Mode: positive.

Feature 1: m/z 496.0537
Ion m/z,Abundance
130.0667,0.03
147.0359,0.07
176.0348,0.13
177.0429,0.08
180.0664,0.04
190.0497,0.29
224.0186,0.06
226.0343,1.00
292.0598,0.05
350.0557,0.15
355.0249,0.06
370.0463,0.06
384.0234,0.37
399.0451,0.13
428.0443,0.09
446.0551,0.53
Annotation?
Unknown. Retention time: 9.3 min.

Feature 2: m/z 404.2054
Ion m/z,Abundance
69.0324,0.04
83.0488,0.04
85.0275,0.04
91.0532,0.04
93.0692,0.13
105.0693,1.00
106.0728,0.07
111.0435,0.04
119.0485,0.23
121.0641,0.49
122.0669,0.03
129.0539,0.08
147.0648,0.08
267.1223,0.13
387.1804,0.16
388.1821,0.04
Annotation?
Likely formula C22H26O6 ([M+NH4]+, ion C22H30NO6+). Retention time: 9.1 min.
Annotated peaks: m/z 387.1804 C22H27O6+ loss of NH3; m/z 267.1223 C14H19O5+; m/z 147.0648 C6H11O4+; m/z 129.0539 C6H9O3+; m/z 121.0641 C8H9O+; m/z 119.0485 C8H7O+; m/z 105.0693 C8H9+; m/z 93.0692 C7H9+; m/z 85.0275 C4H5O2+; m/z 83.0488 C5H7O+; m/z 69.0324 C4H5O+
Structure candidates for C22H26O6 [M+NH4]+, most likely first: Cc1ccc(C2OC3COC(c4ccc(C)cc4)OC3C(C(O)CO)O2)cc1: 0.47; Cc1cccc(C2OC3COC(c4cccc(C)c4)OC3C(C(O)CO)O2)c1: 0.06; Cc1ccccc1C1OC2COC(c3ccccc3C)OC2C(C(O)CO)O1: 0.05; Cc1ccc(C2OCC(C3OC(c4ccc(C)cc4)OC3C(O)CO)O2)cc1: 0.04; none of these: 0.38

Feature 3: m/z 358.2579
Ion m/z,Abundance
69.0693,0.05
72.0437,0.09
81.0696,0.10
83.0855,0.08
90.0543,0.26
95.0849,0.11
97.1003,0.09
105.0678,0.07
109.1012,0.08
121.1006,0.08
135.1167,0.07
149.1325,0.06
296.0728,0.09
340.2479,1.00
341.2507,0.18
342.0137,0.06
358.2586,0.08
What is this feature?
Likely formula C19H35NO5 ([M+H]+, ion C19H36NO5+). Retention time: 9.7 min.
Annotated peaks: m/z 358.2586 C19H36NO5+ precursor; m/z 340.2479 C19H34NO4+ loss of H2O; m/z 149.1325 C11H17+; m/z 135.1167 C10H15+; m/z 121.1006 C9H13+; m/z 109.1012 C8H13+; m/z 97.1003 C7H13+; m/z 95.0849 C7H11+; m/z 90.0543 C3H8NO2+; m/z 83.0855 C6H11+; m/z 81.0696 C6H9+; m/z 72.0437 C3H6NO+; m/z 69.0693 C5H9+
Structure candidates for C19H35NO5 [M+H]+, most likely first: O=C(O)CCCCCCCCCCCCCCC(=O)NCCC(=O)O (in silico): 0.17; none of these: 0.83

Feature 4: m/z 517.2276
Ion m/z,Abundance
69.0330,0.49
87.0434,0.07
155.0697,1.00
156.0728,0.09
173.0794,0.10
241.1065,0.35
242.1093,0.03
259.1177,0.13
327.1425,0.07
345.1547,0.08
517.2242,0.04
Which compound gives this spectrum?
Ion formula C24H37O12+; adduct and structure open. Retention time: 10.4 min.
Annotated peaks: m/z 517.2242 C24H37O12+ precursor; m/z 345.1547 C16H25O8+; m/z 327.1425 C16H23O7+; m/z 259.1177 C12H19O6+; m/z 241.1065 C12H17O5+; m/z 173.0794 C8H13O4+; m/z 155.0697 C8H11O3+; m/z 87.0434 C4H7O2+; m/z 69.0330 C4H5O+

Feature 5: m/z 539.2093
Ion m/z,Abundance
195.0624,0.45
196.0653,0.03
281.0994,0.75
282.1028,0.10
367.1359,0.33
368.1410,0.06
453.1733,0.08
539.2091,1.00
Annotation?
Ion formula C24H36NaO12+; adduct and structure open. Retention time: 10.3 min.
Annotated peaks: m/z 539.2091 C24H36NaO12+ precursor; m/z 195.0624 C8H12NaO4+

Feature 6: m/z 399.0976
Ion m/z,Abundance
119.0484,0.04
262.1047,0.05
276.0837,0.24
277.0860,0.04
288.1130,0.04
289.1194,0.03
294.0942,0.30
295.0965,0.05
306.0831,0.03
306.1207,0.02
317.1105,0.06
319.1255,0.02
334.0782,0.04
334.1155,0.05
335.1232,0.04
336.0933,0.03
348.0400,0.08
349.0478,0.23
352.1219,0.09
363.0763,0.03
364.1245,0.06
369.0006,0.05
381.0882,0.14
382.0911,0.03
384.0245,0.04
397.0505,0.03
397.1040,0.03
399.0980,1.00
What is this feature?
Level 4: C18H17F3N2O3S | [M+H]+. Retention time: 9.0 min.
Annotated peaks: m/z 399.0980 C18H18F3N2O3S+ precursor; m/z 381.0882 C18H16F3N2O2S+ loss of H2O; m/z 363.0763 C18H14F3N2OS+ loss of 2 H2O; m/z 348.0400 C18H11F3O2S+•; m/z 336.0933 C16H17FN2O3S+•; m/z 288.1130 C17H17FO3+•; m/z 119.0484 C8H7O+

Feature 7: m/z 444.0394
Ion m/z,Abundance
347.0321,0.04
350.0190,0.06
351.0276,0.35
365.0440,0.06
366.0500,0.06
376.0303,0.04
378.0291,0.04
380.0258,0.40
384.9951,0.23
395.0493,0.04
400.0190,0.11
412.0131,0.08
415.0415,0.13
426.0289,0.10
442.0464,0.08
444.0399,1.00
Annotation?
Formula C16H10F3N7O3 ([M+K]+), rings plus double bonds: 14. No structure assigned. Retention time: 9.9 min.
Annotated peaks: m/z 444.0399 C16H10F3KN7O3+ precursor; m/z 426.0289 C16H8F3KN7O2+ loss of H2O; m/z 415.0415 C15H9F3KN7O2+•; m/z 412.0131 C15H6F3KN7O2+ loss of CH4O; m/z 384.9951 C15H5F3KN4O3+ loss of CH5N3; m/z 380.0258 C15H6F3KN7+ loss of CH2O2 + H2O; m/z 366.0500 C14H10FKN7O2+ loss of C2F2O; m/z 351.0276 C15H9FKN4O3+ loss of CHF2N3

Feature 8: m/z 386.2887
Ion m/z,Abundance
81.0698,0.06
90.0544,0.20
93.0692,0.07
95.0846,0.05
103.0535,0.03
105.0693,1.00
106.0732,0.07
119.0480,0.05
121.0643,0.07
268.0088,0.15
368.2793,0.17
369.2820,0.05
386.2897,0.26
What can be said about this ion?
Likely formula C21H39NO5 ([M+H]+, ion C21H40NO5+). Retention time: 9.3 min.
Annotated peaks: m/z 386.2897 C21H40NO5+ precursor; m/z 368.2793 C21H38NO4+ loss of H2O; m/z 121.0643 C8H9O+; m/z 119.0480 C8H7O+; m/z 105.0693 C8H9+; m/z 95.0846 C7H11+; m/z 93.0692 C7H9+; m/z 90.0544 C3H8NO2+; m/z 81.0698 C6H9+

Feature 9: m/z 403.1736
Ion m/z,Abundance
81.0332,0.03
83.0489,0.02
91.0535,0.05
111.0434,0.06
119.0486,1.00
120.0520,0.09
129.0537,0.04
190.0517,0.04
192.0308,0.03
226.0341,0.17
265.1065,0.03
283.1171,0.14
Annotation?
Likely formula C22H26O7 ([M+H]+, ion C22H27O7+). Class: Benzene and substituted derivatives. Retention time: 8.6 min.
Annotated peaks: m/z 283.1171 C14H19O6+; m/z 119.0486 C8H7O+; m/z 111.0434 C6H7O2+; m/z 91.0535 C7H7+
Structure candidates for C22H26O7 [M+H]+, most likely first: Cc1ccc(C2OC3COC(c4ccc(CO)cc4)OC3C(C(O)CO)O2)cc1 (in silico): 0.06; Cc1ccc(C2OCC3OC(c4ccc(CO)cc4)OC(C(O)CO)C3O2)cc1 (in silico): 0.04; Cc1ccc(C(=O)OCC(O)C(O)C(O)C2COC(c3ccc(C)cc3)O2)cc1 (in silico): 0.04; none of these: 0.86

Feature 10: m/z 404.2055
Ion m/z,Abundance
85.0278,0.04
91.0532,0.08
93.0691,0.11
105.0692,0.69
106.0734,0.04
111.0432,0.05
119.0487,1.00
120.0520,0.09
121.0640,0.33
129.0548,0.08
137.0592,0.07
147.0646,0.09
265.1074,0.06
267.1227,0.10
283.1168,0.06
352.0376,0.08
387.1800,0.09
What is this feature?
Likely formula C22H26O6 ([M+NH4]+, ion C22H30NO6+). Retention time: 9.2 min.
Annotated peaks: m/z 387.1800 C22H27O6+ loss of NH3; m/z 283.1168 C14H19O6+; m/z 267.1227 C14H19O5+; m/z 265.1074 C14H17O5+; m/z 147.0646 C6H11O4+; m/z 137.0592 C8H9O2+; m/z 129.0548 C6H9O3+; m/z 121.0640 C8H9O+; m/z 119.0487 C8H7O+; m/z 111.0432 C6H7O2+; m/z 105.0692 C8H9+; m/z 93.0691 C7H9+; m/z 91.0532 C7H7+; m/z 85.0278 C4H5O2+
Structure candidates for C22H26O6 [M+NH4]+, most likely first: Cc1ccc(C2OC3COC(c4ccc(C)cc4)OC3C(C(O)CO)O2)cc1: 0.44; Cc1ccc(C2OCC(C(O)C(O)C3COC(c4ccc(C)cc4)O3)O2)cc1: 0.07; Cc1ccc(C2OCC(C3OC(c4ccc(C)cc4)OC3C(O)CO)O2)cc1: 0.04; Cc1cccc(C2OC3COC(c4cccc(C)c4)OC3C(C(O)CO)O2)c1: 0.03; none of these: 0.42

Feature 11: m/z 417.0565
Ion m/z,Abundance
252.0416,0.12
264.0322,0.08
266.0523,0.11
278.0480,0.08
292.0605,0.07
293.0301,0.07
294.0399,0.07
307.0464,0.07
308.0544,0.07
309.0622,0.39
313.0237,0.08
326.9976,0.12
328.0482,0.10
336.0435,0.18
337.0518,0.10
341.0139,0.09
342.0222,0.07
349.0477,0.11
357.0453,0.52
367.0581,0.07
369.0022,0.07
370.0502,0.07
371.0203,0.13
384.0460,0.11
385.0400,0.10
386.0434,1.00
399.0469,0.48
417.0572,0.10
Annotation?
Unknown. Retention time: 9.8 min.

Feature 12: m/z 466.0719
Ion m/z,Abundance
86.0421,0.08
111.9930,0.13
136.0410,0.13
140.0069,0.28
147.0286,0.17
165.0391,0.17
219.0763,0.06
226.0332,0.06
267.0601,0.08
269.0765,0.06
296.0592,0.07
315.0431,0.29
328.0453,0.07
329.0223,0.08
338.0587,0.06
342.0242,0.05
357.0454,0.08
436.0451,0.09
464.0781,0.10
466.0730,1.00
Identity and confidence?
Unknown. Retention time: 8.9 min.

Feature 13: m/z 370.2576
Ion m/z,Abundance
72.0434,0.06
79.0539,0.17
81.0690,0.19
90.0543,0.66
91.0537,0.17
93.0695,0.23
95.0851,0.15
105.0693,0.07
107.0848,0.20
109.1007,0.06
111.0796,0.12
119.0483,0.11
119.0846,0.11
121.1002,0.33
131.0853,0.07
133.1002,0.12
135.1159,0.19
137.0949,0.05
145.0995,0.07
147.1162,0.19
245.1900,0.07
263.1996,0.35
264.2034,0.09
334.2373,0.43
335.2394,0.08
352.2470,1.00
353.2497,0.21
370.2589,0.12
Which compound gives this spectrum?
Ion formula C20H36NO5+; adduct and structure open. Retention time: 9.8 min.
Annotated peaks: m/z 370.2589 C20H36NO5+ precursor; m/z 352.2470 C20H34NO4+ loss of H2O; m/z 334.2373 C20H32NO3+ loss of 2 H2O; m/z 263.1996 C17H27O2+; m/z 245.1900 C17H25O+; m/z 147.1162 C11H15+; m/z 137.0949 C9H13O+; m/z 135.1159 C10H15+; m/z 133.1002 C10H13+; m/z 131.0853 C10H11+; m/z 121.1002 C9H13+; m/z 119.0846 C9H11+; m/z 119.0483 C8H7O+; m/z 111.0796 C7H11O+; m/z 109.1007 C8H13+; m/z 107.0848 C8H11+; m/z 105.0693 C8H9+; m/z 95.0851 C7H11+; m/z 93.0695 C7H9+; m/z 91.0537 C7H7+; m/z 90.0543 C3H8NO2+; m/z 81.0690 C6H9+; m/z 79.0539 C6H7+; m/z 72.0434 C3H6NO+

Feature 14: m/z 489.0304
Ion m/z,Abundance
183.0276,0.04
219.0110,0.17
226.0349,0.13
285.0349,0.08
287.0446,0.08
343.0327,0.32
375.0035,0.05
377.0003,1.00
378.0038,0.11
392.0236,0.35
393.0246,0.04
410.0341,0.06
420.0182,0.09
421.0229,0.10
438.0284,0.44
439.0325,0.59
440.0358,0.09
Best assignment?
No confident match or formula. Retention time: 9.6 min.

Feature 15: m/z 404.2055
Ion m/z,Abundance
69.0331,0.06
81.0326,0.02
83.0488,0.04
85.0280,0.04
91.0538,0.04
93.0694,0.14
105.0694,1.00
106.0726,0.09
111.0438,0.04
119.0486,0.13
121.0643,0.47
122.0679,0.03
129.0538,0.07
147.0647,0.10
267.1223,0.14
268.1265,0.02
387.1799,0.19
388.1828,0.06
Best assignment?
Likely formula C22H26O6 ([M+NH4]+, ion C22H30NO6+). Retention time: 9.1 min.
Annotated peaks: m/z 387.1799 C22H27O6+ loss of NH3; m/z 267.1223 C14H19O5+; m/z 147.0647 C6H11O4+; m/z 129.0538 C6H9O3+; m/z 121.0643 C8H9O+; m/z 119.0486 C8H7O+; m/z 105.0694 C8H9+; m/z 93.0694 C7H9+; m/z 85.0280 C4H5O2+; m/z 69.0331 C4H5O+
Structure candidates for C22H26O6 [M+NH4]+, most likely first: Cc1ccc(C2OC3COC(c4ccc(C)cc4)OC3C(C(O)CO)O2)cc1: 0.47; Cc1cccc(C2OC3COC(c4cccc(C)c4)OC3C(C(O)CO)O2)c1: 0.06; Cc1ccccc1C1OC2COC(c3ccccc3C)OC2C(C(O)CO)O1: 0.05; Cc1ccc(C2OCC(C3OC(c4ccc(C)cc4)OC3C(O)CO)O2)cc1: 0.04; none of these: 0.38

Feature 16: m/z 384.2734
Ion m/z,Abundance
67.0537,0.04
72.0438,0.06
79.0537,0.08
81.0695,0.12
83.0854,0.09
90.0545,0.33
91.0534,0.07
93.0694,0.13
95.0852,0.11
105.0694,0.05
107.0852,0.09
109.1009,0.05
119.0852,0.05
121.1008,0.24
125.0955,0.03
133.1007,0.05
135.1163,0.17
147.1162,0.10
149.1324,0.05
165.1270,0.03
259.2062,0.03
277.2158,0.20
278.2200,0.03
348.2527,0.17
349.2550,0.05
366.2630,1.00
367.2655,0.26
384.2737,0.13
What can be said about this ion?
Likely formula C21H37NO5 ([M+H]+, ion C21H38NO5+). Retention time: 10.3 min.
Annotated peaks: m/z 384.2737 C21H38NO5+ precursor; m/z 366.2630 C21H36NO4+ loss of H2O; m/z 348.2527 C21H34NO3+ loss of 2 H2O; m/z 277.2158 C18H29O2+; m/z 149.1324 C11H17+; m/z 147.1162 C11H15+; m/z 135.1163 C10H15+; m/z 133.1007 C10H13+; m/z 121.1008 C9H13+; m/z 119.0852 C9H11+; m/z 109.1009 C8H13+; m/z 107.0852 C8H11+; m/z 105.0694 C8H9+; m/z 95.0852 C7H11+; m/z 93.0694 C7H9+; m/z 91.0534 C7H7+; m/z 90.0545 C3H8NO2+; m/z 83.0854 C6H11+; m/z 81.0695 C6H9+; m/z 79.0537 C6H7+; m/z 72.0438 C3H6NO+

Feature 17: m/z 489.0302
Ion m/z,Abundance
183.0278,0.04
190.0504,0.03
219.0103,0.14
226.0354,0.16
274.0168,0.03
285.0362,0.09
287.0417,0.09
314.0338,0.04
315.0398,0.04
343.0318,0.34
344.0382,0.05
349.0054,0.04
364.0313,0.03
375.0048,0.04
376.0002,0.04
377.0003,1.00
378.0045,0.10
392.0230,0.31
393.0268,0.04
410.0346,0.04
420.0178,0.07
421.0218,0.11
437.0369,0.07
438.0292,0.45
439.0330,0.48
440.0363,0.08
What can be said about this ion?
Unknown. Retention time: 9.7 min.

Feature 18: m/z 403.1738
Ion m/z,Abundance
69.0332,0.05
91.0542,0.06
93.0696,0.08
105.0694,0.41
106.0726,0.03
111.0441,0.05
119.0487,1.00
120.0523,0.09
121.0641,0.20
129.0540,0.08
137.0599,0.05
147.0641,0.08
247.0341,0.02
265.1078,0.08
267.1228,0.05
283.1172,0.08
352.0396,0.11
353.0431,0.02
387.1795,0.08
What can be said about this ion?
Likely formula C22H26O7 ([M+H]+, ion C22H27O7+). Class: Benzene and substituted derivatives. Retention time: 9.2 min.
Annotated peaks: m/z 283.1172 C14H19O6+; m/z 267.1228 C14H19O5+; m/z 265.1078 C14H17O5+; m/z 147.0641 C6H11O4+; m/z 137.0599 C8H9O2+; m/z 129.0540 C6H9O3+; m/z 121.0641 C8H9O+; m/z 119.0487 C8H7O+; m/z 111.0441 C6H7O2+; m/z 105.0694 C8H9+; m/z 93.0696 C7H9+; m/z 91.0542 C7H7+; m/z 69.0332 C4H5O+
Structure candidates for C22H26O7 [M+H]+, most likely first: Cc1ccc(C2OC3COC(c4ccc(CO)cc4)OC3C(C(O)CO)O2)cc1 (in silico): 0.06; Cc1ccc(C2OCC3OC(c4ccc(CO)cc4)OC(C(O)CO)C3O2)cc1 (in silico): 0.04; Cc1ccc(C(=O)OCC(O)C(O)C(O)C2COC(c3ccc(C)cc3)O2)cc1 (in silico): 0.04; none of these: 0.86

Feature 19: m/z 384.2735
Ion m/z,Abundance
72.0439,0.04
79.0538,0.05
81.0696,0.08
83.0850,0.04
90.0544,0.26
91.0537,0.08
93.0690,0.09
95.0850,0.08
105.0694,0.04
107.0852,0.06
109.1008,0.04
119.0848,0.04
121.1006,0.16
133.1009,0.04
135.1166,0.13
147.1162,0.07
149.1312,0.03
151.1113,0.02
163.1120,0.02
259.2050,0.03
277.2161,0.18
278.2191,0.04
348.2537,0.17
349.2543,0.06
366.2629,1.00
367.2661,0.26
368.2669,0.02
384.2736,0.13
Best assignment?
Likely formula C21H37NO5 ([M+H]+, ion C21H38NO5+). Retention time: 10.3 min.
Annotated peaks: m/z 384.2736 C21H38NO5+ precursor; m/z 366.2629 C21H36NO4+ loss of H2O; m/z 348.2537 C21H34NO3+ loss of 2 H2O; m/z 277.2161 C18H29O2+; m/z 147.1162 C11H15+; m/z 135.1166 C10H15+; m/z 121.1006 C9H13+; m/z 119.0848 C9H11+; m/z 107.0852 C8H11+; m/z 95.0850 C7H11+; m/z 93.0690 C7H9+; m/z 91.0537 C7H7+; m/z 90.0544 C3H8NO2+; m/z 81.0696 C6H9+; m/z 79.0538 C6H7+

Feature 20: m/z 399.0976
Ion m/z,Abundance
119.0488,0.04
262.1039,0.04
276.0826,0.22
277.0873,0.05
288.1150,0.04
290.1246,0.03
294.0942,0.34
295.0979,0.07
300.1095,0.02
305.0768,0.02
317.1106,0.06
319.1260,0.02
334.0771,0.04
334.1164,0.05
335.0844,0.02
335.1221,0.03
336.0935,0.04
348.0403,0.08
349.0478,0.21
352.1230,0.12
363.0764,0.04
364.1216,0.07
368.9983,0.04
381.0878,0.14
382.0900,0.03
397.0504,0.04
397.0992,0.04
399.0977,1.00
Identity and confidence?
Level 4: C18H17F3N2O3S | [M+H]+. Retention time: 8.9 min.
Annotated peaks: m/z 399.0977 C18H18F3N2O3S+ precursor; m/z 381.0878 C18H16F3N2O2S+ loss of H2O; m/z 363.0764 C18H14F3N2OS+ loss of 2 H2O; m/z 348.0403 C18H11F3O2S+•; m/z 336.0935 C16H17FN2O3S+•; m/z 335.0844 C16H16FN2O3S+ loss of C2H2F2; m/z 334.0771 C16H15FN2O3S+•; m/z 288.1150 C17H17FO3+•; m/z 119.0488 C8H7O+

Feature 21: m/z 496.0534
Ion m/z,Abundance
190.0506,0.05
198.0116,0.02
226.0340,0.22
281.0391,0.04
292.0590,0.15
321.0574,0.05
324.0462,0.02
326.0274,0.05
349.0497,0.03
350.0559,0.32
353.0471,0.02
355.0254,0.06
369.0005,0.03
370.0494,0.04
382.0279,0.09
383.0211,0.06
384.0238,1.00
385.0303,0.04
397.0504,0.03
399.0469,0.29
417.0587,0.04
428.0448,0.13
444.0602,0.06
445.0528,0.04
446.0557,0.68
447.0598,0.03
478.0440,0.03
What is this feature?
No annotation. Retention time: 9.7 min.

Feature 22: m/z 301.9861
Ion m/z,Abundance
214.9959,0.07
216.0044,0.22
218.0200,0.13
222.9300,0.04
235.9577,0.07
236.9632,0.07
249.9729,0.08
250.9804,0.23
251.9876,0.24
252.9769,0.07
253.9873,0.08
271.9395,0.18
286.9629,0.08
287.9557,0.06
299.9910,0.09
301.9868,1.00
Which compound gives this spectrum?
Unknown. Retention time: 10.0 min.

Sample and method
Species: Burkholderia cenocepacia
MS platform: impact II
Sample metadata: medium: M9 minimal medium; genotype: wild type; extract: ethyl acetate; method: positive mode, impact II; strain: J2315
Study: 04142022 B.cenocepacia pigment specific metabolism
